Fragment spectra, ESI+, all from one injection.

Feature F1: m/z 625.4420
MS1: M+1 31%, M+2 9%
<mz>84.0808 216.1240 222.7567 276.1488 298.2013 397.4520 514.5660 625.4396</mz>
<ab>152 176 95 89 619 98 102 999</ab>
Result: Not annotated. Elutes at 1.4 min. Collision energy 30.

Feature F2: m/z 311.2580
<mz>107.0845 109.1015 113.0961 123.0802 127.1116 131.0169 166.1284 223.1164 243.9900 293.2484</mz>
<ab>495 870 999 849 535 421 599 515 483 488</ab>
<label>"C8H11+" "C8H13+" "C7H13O+" "C8H11O+" "C8H15O+" "" "" "" "" ""</label>
Result: Composition C19H35O3+; not identified further. Estimated probability 0.93. Elutes at 1.4 min. Collision energy 30.
Chance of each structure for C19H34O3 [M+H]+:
- 10% Marliolide, CCCCCCCCCCCCCC=C1C(=O)OC(C)C1O
- 8% Majoranolide, CCCCCCCCCCCCCC=C1CC(O)COC1=O
- 82% none of these

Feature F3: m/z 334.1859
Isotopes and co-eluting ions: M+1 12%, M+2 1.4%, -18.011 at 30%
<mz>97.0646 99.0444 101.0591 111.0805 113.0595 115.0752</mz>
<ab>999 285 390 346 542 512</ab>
<label>"C6H9O+" "C5H7O2+" "C5H9O2+" "C7H11O+" "C6H9O2+" "C6H11O2+"</label>
Result: Composition C15H28NO7+; not identified further. Estimated probability 0.97. Elutes at 1.4 min. Collision energy 30.

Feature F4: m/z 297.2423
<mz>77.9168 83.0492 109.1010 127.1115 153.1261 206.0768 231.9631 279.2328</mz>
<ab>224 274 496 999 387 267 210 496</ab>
<label>"" "C5H7O+" "C8H13+" "C8H15O+" "" "" "" ""</label>
Result: Composition C18H33O3+; not identified further. Estimated probability 0.99. Elutes at 1.4 min. Collision energy 30.

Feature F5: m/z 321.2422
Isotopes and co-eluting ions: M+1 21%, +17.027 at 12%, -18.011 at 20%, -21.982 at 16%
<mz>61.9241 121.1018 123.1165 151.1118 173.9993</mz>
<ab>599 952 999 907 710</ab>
<label>"" "C9H13+" "C9H15+" "C10H15O+" ""</label>
Result: Composition C20H33O3+; not identified further. Estimated probability 1.00. Elutes at 1.4 min. Collision energy 30.

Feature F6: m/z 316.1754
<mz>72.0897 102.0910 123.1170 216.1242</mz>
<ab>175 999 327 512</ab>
<label>"" "C5H12NO+" "C9H15+" ""</label>
Result: Composition C15H26NO6+; not identified further. Estimated probability 0.94. Elutes at 1.4 min. Collision energy 30.

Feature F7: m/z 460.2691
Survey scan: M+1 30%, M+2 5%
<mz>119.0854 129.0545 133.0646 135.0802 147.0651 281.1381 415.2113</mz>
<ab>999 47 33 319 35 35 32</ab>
<label>"C9H11+" "C6H9O3+" "" "C9H11O+" "" "" ""</label>
Result: Level 4: C26H38NO6+. Elutes at 1.4 min. Collision energy 30.

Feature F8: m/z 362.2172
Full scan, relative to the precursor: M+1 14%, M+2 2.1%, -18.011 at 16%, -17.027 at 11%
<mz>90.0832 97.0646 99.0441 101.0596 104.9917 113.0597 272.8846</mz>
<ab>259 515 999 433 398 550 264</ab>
<label>"" "C6H9O+" "C5H7O2+" "C5H9O2+" "" "C6H9O2+" ""</label>
Result: Composition C17H32NO7+; not identified further. Estimated probability 0.97. Elutes at 1.4 min. Collision energy 30.
Chance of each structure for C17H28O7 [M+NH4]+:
- 11% [6-oxo-6-(2-prop-2-enoyloxyethoxy)hexyl] 6-hydroxyhexanoate, C=CC(=O)OCCOC(=O)CCCCCOC(=O)CCCCCO
- 4% C=CC(=O)OCCCOC(C1COC(C)(C)O1)C1COC(C)(C)O1
- 85% none of these

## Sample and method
Organism or sample type: Caenorhabditis elegans
Mass spectrometer: Thermo Orbitrap ID-X Tribrid
Study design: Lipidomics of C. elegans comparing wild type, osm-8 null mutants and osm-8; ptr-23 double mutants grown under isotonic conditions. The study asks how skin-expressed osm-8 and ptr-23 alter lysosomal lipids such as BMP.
Medium: NGM plates with OP50, 51 mM NaCl
Genotype: wild type
Time: day 1 adult
Material: whole worms (day 1 adults)
Method: positive mode lipidomics, C18
Study: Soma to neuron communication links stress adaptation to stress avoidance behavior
